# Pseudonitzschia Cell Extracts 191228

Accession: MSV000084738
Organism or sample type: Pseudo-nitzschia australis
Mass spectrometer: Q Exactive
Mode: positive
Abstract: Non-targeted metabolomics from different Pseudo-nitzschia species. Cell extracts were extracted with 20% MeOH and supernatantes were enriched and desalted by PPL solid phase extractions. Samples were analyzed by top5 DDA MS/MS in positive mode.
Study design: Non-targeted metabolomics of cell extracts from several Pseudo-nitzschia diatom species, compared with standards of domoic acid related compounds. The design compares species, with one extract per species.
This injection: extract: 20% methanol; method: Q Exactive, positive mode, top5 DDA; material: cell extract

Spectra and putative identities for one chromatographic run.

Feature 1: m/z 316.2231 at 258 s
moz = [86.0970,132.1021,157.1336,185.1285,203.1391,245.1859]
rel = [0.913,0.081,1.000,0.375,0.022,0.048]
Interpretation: C15H30N3O4+; most likely C15H29N3O4 as [M+H]+. No structure assigned. Confidence 0.99.
Possible structures for C15H29N3O4 [M+H]+ (probability): Ala-Ile-Ile, CCC(C)C(NC(=O)C(NC(=O)C(C)N)C(C)CC)C(=O)O (0.08); Ala-Ile-Leu, CCC(C)C(NC(=O)C(C)N)C(=O)NC(CC(C)C)C(=O)O (0.06); Ala-Leu-Ile, CCC(C)C(NC(=O)C(CC(C)C)NC(=O)C(C)N)C(=O)O (0.05); Ala-Leu-Leu, CC(C)CC(NC(=O)C(CC(C)C)NC(=O)C(C)N)C(=O)O (0.03); other (0.78)
Fragment ions: 86.0970 C5H12N+; 132.1021 C6H14NO2+; 157.1336 C8H17N2O+; 185.1285 C9H17N2O2+; 245.1859 C12H25N2O3+

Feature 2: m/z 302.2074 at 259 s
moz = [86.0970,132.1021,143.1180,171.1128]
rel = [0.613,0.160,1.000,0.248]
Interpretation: C14H28N3O4+; most likely C14H27N3O4 as [M+H]+. No structure assigned. Confidence 0.99.
Possible structures for C14H27N3O4 [M+H]+ (probability): Gly-Ile-Ile, CCC(C)C(NC(=O)C(NC(=O)CN)C(C)CC)C(=O)O (0.17); Gly-Leu-Ile, CCC(C)C(NC(=O)C(CC(C)C)NC(=O)CN)C(=O)O (0.05); Gly-Ile-Leu, CCC(C)C(NC(=O)CN)C(=O)NC(CC(C)C)C(=O)O (0.04); other (0.74)
Fragment ions: 86.0970 C5H12N+; 132.1021 C6H14NO2+; 143.1180 C7H15N2O+; 171.1128 C8H15N2O2+

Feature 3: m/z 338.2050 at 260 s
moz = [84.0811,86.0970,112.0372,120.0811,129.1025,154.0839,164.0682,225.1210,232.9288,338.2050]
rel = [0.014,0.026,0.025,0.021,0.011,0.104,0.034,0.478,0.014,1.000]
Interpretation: C15H29N3NaO4+; most likely C15H29N3O4 as [M+Na]+. No structure assigned. Confidence 0.97.
Fragment ions: 86.0970 C5H12N+; 112.0372 C3H7NNaO2+; 120.0811 C8H10N+; 154.0839 C6H13NNaO2+; 164.0682 C7H11NNaO2+; 225.1210 C9H18N2NaO3+; 338.2050 C15H29N3NaO4+ (precursor)

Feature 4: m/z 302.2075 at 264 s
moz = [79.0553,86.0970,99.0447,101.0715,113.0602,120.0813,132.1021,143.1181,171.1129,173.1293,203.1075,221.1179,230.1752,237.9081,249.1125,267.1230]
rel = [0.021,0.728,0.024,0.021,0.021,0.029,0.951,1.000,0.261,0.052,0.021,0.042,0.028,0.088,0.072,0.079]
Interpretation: C14H28N3O4+; most likely C14H27N3O4 as [M+H]+. No structure assigned. Confidence 0.94.
Possible structures for C14H27N3O4 [M+H]+ (probability): Gly-Ile-Ile, CCC(C)C(NC(=O)C(NC(=O)CN)C(C)CC)C(=O)O (0.17); Gly-Leu-Ile, CCC(C)C(NC(=O)C(CC(C)C)NC(=O)CN)C(=O)O (0.05); Gly-Ile-Leu, CCC(C)C(NC(=O)CN)C(=O)NC(CC(C)C)C(=O)O (0.04); other (0.74)
Fragment ions: 86.0970 C5H12N+; 132.1021 C6H14NO2+; 143.1181 C7H15N2O+; 171.1129 C8H15N2O2+; 173.1293 C8H17N2O2+

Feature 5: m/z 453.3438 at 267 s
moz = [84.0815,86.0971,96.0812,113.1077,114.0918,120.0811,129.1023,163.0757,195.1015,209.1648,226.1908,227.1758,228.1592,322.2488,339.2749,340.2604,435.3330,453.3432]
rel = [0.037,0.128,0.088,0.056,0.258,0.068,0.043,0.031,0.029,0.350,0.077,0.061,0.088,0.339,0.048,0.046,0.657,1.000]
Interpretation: Composition C24H45N4O4+; not identified further. Confidence 0.99.
Fragment ions: 84.0815 C5H10N+; 86.0971 C5H12N+; 96.0812 C6H10N+; 113.1077 C6H13N2+; 114.0918 C6H12NO+; 120.0811 C8H10N+; 129.1023 C6H13N2O+; 163.0757 C10H11O2+; 195.1015 C11H15O3+; 209.1648 C12H21N2O+; 227.1758 C12H23N2O2+; 228.1592 C12H22NO3+; 322.2488 C18H32N3O2+; 340.2604 C18H34N3O3+; 435.3330 C24H43N4O3+; 453.3432 C24H45N4O4+ (precursor)

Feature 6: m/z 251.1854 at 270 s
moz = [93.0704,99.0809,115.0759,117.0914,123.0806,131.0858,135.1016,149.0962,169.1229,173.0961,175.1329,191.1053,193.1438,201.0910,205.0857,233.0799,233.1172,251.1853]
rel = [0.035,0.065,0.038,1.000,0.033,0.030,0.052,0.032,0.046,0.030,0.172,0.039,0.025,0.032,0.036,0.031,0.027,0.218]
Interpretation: C12H27O5+; most likely C12H26O5 as [M+H]+. No structure assigned. Confidence 0.96.
Fragment ions: 99.0809 C6H11O+; 117.0914 C6H13O2+; 135.1016 C6H15O3+; 169.1229 C10H17O2+; 175.1329 C9H19O3+; 251.1853 C12H27O5+ (precursor)

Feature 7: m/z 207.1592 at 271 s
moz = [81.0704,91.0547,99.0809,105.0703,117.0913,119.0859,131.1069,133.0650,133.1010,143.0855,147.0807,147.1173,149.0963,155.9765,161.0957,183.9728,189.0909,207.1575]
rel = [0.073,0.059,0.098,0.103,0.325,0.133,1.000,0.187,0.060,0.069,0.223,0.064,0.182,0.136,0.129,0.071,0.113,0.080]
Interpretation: C10H23O4+; most likely C10H22O4 as [M+H]+. No structure assigned. Confidence 0.96.
Fragment ions: 81.0704 C6H9+; 91.0547 C7H7+; 99.0809 C6H11O+; 105.0703 C8H9+; 117.0913 C6H13O2+; 119.0859 C9H11+; 131.1069 C7H15O2+; 207.1575 C10H23O4+ (precursor)

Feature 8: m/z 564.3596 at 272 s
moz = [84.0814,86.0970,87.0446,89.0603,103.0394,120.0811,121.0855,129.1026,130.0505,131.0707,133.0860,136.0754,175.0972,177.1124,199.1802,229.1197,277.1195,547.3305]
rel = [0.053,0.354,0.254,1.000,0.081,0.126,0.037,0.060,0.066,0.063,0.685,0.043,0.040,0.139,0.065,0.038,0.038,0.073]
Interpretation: Composition C24H54NO13+; not identified further. Class: Organooxygen compounds. Confidence 1.00.
Fragment ions: 87.0446 C4H7O2+; 89.0603 C4H9O2+; 103.0394 C4H7O3+; 131.0707 C6H11O3+; 133.0860 C6H13O3+; 177.1124 C8H17O4+

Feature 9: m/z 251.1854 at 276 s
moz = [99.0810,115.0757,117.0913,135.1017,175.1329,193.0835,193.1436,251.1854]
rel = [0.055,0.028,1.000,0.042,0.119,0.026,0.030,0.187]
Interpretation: Composition C12H27O5+; not identified further. Confidence 1.00.
Fragment ions: 99.0810 C6H11O+; 117.0913 C6H13O2+; 135.1017 C6H15O3+; 175.1329 C9H19O3+; 251.1854 C12H27O5+ (precursor)

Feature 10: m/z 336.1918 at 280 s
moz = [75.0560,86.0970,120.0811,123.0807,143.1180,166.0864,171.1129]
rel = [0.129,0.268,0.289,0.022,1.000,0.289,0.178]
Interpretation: C17H26N3O4+; most likely C17H25N3O4 as [M+H]+. No structure assigned. Confidence 0.99.
Possible structures for C17H25N3O4 [M+H]+ (probability): Gly-Leu-Phe, CC(C)CC(NC(=O)CN)C(=O)NC(Cc1ccccc1)C(=O)O (0.14); Leu-Gly-Phe, CC(C)CC(N)C(=O)NCC(=O)NC(Cc1ccccc1)C(=O)O (0.05); Val-Ala-Phe, CC(NC(=O)C(N)C(C)C)C(=O)NC(Cc1ccccc1)C(=O)O (0.04); other (0.77)
Fragment ions: 75.0560 C2H7N2O+; 86.0970 C5H12N+; 120.0811 C8H10N+; 143.1180 C7H15N2O+; 166.0864 C9H12NO2+; 171.1129 C8H15N2O2+

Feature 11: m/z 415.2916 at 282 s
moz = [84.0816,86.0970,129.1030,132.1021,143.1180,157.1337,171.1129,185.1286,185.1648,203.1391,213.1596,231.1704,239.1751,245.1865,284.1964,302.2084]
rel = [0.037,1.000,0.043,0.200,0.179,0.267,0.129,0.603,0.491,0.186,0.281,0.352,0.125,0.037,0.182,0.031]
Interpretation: C20H39N4O5+; most likely C20H38N4O5 as [M+H]+. No structure assigned. Confidence 0.96.
Fragment ions: 86.0970 C5H12N+; 129.1030 C6H13N2O+; 132.1021 C6H14NO2+; 143.1180 C7H15N2O+; 157.1337 C8H17N2O+; 171.1129 C8H15N2O2+; 185.1286 C9H17N2O2+; 185.1648 C10H21N2O+; 203.1391 C9H19N2O3+; 213.1596 C11H21N2O2+; 231.1704 C11H23N2O3+; 239.1751 C13H23N2O2+; 284.1964 C14H26N3O3+

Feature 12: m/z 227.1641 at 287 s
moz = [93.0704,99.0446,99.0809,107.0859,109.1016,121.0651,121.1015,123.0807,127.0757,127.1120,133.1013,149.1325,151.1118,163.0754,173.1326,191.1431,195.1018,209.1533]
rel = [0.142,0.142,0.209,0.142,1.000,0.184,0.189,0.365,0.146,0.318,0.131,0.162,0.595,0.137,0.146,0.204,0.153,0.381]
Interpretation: Composition C13H23O3+; not identified further. Confidence 1.00.
Fragment ions: 93.0704 C7H9+; 99.0446 C5H7O2+; 99.0809 C6H11O+; 107.0859 C8H11+; 109.1016 C8H13+; 121.0651 C8H9O+; 121.1015 C9H13+; 123.0807 C8H11O+; 127.0757 C7H11O2+; 127.1120 C8H15O+; 133.1013 C10H13+; 149.1325 C11H17+; 151.1118 C10H15O+; 173.1326 C13H17+; 191.1431 C13H19O+; 209.1533 C13H21O2+

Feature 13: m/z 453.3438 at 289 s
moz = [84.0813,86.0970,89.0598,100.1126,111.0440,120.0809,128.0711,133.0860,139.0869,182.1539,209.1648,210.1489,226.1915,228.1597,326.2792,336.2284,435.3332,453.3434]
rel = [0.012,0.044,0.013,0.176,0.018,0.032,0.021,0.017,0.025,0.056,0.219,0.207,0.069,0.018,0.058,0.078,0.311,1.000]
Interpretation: Composition C24H45N4O4+; not identified further. Confidence 1.00.
Fragment ions: 84.0813 C5H10N+; 86.0970 C5H12N+; 100.1126 C6H14N+; 111.0440 C6H7O2+; 120.0809 C8H10N+; 128.0711 C6H10NO2+; 139.0869 C7H11N2O+; 182.1539 C11H20NO+; 209.1648 C12H21N2O+; 210.1489 C12H20NO2+; 226.1915 C12H24N3O+; 228.1597 C12H22NO3+; 336.2284 C18H30N3O3+; 435.3332 C24H43N4O3+; 453.3434 C24H45N4O4+ (precursor)

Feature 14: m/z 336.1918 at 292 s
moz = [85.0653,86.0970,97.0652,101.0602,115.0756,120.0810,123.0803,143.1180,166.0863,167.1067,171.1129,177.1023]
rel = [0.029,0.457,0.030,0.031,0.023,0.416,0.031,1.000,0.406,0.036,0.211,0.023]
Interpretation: C17H26N3O4+; most likely C17H25N3O4 as [M+H]+. No structure assigned. Confidence 0.99.
Possible structures for C17H25N3O4 [M+H]+ (probability): Gly-Leu-Phe, CC(C)CC(NC(=O)CN)C(=O)NC(Cc1ccccc1)C(=O)O (0.14); Leu-Gly-Phe, CC(C)CC(N)C(=O)NCC(=O)NC(Cc1ccccc1)C(=O)O (0.05); Val-Ala-Phe, CC(NC(=O)C(N)C(C)C)C(=O)NC(Cc1ccccc1)C(=O)O (0.04); other (0.77)
Fragment ions: 86.0970 C5H12N+; 120.0810 C8H10N+; 143.1180 C7H15N2O+; 166.0863 C9H12NO2+; 171.1129 C8H15N2O2+

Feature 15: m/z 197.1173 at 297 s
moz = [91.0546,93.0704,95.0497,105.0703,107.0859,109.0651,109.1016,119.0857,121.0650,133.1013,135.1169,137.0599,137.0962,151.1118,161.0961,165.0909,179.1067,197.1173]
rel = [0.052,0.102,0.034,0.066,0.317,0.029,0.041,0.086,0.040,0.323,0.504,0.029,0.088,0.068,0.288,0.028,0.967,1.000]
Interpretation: Neutral formula C11H16O3 ([M+H]+); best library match Loliolide, SMILES CC1(C)CC(O)CC2(C)OC(=O)C=C12.
Fragment ions: 91.0546 C7H7+; 93.0704 C7H9+; 95.0497 C6H7O+; 105.0703 C8H9+; 107.0859 C8H11+; 109.0651 C7H9O+; 109.1016 C8H13+; 119.0857 C9H11+; 121.0650 C8H9O+; 133.1013 C10H13+; 135.1169 C10H15+; 137.0599 C8H9O2+; 137.0962 C9H13O+; 151.1118 C10H15O+; 161.0961 C11H13O+; 179.1067 C11H15O2+; 197.1173 C11H17O3+ (precursor)

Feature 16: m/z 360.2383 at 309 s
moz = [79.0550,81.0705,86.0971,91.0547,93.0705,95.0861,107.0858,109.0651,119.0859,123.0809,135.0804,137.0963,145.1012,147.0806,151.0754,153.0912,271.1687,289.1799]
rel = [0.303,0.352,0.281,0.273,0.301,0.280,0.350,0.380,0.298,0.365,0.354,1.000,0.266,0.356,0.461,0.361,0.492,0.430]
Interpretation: Composition C18H34NO6+; not identified further. Confidence 0.99.
Fragment ions: 79.0550 C6H7+; 81.0705 C6H9+; 91.0547 C7H7+; 93.0705 C7H9+; 95.0861 C7H11+; 107.0858 C8H11+; 109.0651 C7H9O+; 119.0859 C9H11+; 123.0809 C8H11O+; 135.0804 C9H11O+; 137.0963 C9H13O+; 145.1012 C11H13+; 147.0806 C10H11O+; 151.0754 C9H11O2+; 153.0912 C9H13O2+; 289.1799 C18H25O3+

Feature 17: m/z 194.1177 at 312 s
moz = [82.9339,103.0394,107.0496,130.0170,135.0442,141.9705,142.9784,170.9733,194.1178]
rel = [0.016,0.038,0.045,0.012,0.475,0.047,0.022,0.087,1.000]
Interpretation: Composition C11H16NO2+; not identified further. Confidence 0.99.
Fragment ions: 107.0496 C7H7O+; 135.0442 C8H7O2+; 194.1178 C11H16NO2+ (precursor)

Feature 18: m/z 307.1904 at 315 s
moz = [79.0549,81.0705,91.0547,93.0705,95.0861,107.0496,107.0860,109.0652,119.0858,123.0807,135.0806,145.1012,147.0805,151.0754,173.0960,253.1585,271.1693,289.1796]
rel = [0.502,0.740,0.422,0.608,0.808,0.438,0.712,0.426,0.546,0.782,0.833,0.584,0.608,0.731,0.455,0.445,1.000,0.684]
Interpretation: Composition C18H27O4+; not identified further. Confidence 1.00.
Fragment ions: 79.0549 C6H7+; 81.0705 C6H9+; 91.0547 C7H7+; 93.0705 C7H9+; 95.0861 C7H11+; 107.0496 C7H7O+; 107.0860 C8H11+; 109.0652 C7H9O+; 119.0858 C9H11+; 123.0807 C8H11O+; 135.0806 C9H11O+; 145.1012 C11H13+; 147.0805 C10H11O+; 151.0754 C9H11O2+; 173.0960 C12H13O+; 253.1585 C18H21O+; 271.1693 C18H23O2+; 289.1796 C18H25O3+

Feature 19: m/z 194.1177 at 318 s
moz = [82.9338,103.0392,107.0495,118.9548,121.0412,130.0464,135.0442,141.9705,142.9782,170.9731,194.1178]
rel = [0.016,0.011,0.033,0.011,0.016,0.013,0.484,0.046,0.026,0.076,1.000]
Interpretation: Composition C11H16NO2+; not identified further. Confidence 0.99.
Fragment ions: 107.0495 C7H7O+; 135.0442 C8H7O2+; 194.1178 C11H16NO2+ (precursor)

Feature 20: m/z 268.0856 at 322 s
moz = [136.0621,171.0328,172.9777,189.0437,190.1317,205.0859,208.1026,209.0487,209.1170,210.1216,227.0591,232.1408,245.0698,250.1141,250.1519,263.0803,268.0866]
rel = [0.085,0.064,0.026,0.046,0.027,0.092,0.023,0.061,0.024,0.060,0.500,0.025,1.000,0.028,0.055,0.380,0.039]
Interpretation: Unassigned.

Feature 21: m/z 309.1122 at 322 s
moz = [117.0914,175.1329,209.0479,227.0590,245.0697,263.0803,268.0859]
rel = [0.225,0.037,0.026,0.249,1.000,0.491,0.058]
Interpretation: Unknown.

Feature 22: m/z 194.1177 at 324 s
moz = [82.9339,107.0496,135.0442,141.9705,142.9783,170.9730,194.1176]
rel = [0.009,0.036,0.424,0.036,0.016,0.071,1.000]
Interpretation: Composition C11H16NO2+; not identified further. Confidence 0.99.
Fragment ions: 107.0496 C7H7O+; 135.0442 C8H7O2+; 194.1176 C11H16NO2+ (precursor)

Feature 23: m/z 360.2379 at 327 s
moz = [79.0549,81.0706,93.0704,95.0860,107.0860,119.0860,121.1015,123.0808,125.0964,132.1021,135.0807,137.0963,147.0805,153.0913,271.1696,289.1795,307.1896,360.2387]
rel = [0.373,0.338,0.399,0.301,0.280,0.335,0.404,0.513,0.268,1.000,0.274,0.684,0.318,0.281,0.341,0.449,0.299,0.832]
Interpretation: Composition C18H34NO6+; not identified further. Confidence 0.99.
Fragment ions: 79.0549 C6H7+; 81.0706 C6H9+; 93.0704 C7H9+; 95.0860 C7H11+; 107.0860 C8H11+; 119.0860 C9H11+; 121.1015 C9H13+; 123.0808 C8H11O+; 125.0964 C8H13O+; 135.0807 C9H11O+; 137.0963 C9H13O+; 147.0805 C10H11O+; 153.0913 C9H13O2+; 271.1696 C18H23O2+; 289.1795 C18H25O3+; 360.2387 C18H34NO6+ (precursor)

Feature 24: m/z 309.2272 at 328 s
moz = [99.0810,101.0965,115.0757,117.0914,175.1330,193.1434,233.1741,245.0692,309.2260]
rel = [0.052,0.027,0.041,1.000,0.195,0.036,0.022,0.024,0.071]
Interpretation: Composition C15H33O6+; not identified further. Class: Organooxygen compounds. Confidence 1.00.
Fragment ions: 99.0810 C6H11O+; 115.0757 C6H11O2+; 117.0914 C6H13O2+; 175.1330 C9H19O3+; 309.2260 C15H33O6+ (precursor)

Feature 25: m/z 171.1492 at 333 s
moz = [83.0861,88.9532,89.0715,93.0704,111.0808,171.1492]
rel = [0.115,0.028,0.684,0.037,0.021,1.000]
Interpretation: C9H19N2O+; most likely C9H18N2O as [M+H]+. No structure assigned. Confidence 0.93.
Possible structures for C9H18N2O [M+H]+ (probability): 2-amino-N-cyclohexylpropanamide, CC(N)C(=O)NC1CCCCC1 (0.08); 2-(methylamino)-N-(1-methylcyclopentyl)acetamide, CNCC(=O)NC1(C)CCCC1 (0.04); 1-Cyclohexyl-3-ethylurea, CCNC(=O)NC1CCCCC1 (0.04); other (0.84)
Fragment ions: 83.0861 C6H11+; 89.0715 C3H9N2O+; 93.0704 C7H9+; 171.1492 C9H19N2O+ (precursor)

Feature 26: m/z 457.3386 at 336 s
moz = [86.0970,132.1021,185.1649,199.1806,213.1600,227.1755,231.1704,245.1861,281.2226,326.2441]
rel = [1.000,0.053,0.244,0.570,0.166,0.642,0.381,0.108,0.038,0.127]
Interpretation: C23H45N4O5+; most likely C23H44N4O5 as [M+H]+. No structure assigned. Confidence 0.95.
Fragment ions: 86.0970 C5H12N+; 132.1021 C6H14NO2+; 185.1649 C10H21N2O+; 199.1806 C11H23N2O+; 213.1600 C11H21N2O2+; 227.1755 C12H23N2O2+; 231.1704 C11H23N2O3+; 245.1861 C12H25N2O3+; 326.2441 C17H32N3O3+

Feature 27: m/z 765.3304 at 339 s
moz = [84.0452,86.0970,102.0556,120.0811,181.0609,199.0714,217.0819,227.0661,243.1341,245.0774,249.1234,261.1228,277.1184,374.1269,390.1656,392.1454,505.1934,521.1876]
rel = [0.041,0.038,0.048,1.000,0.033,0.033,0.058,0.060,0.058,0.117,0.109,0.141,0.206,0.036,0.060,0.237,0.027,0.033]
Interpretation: Not annotated.

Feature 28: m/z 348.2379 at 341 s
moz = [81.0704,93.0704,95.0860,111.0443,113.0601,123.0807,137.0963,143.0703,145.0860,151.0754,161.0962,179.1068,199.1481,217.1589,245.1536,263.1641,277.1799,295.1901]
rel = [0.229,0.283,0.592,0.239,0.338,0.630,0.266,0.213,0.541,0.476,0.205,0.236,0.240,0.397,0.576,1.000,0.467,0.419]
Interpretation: Composition C17H34NO6+; not identified further. Confidence 1.00.
Fragment ions: 81.0704 C6H9+; 93.0704 C7H9+; 95.0860 C7H11+; 111.0443 C6H7O2+; 113.0601 C6H9O2+; 123.0807 C8H11O+; 137.0963 C9H13O+; 143.0703 C7H11O3+; 145.0860 C7H13O3+; 151.0754 C9H11O2+; 161.0962 C11H13O+; 179.1068 C11H15O2+; 199.1481 C15H19+; 217.1589 C15H21O+; 245.1536 C16H21O2+; 263.1641 C16H23O3+; 277.1799 C17H25O3+; 295.1901 C17H27O4+

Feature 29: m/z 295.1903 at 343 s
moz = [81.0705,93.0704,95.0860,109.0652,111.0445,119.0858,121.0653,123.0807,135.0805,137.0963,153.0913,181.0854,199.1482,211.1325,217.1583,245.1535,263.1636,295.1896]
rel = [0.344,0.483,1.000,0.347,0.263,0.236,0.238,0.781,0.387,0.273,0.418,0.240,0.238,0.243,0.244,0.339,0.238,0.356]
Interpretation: Composition C17H27O4+; not identified further. Confidence 0.99. Possibly an in-source product of 28.
Fragment ions: 81.0705 C6H9+; 93.0704 C7H9+; 95.0860 C7H11+; 109.0652 C7H9O+; 111.0445 C6H7O2+; 119.0858 C9H11+; 121.0653 C8H9O+; 123.0807 C8H11O+; 135.0805 C9H11O+; 137.0963 C9H13O+; 153.0913 C9H13O2+; 181.0854 C10H13O3+; 199.1482 C15H19+; 211.1325 C12H19O3+; 217.1583 C15H21O+; 245.1535 C16H21O2+; 295.1896 C17H27O4+ (precursor)
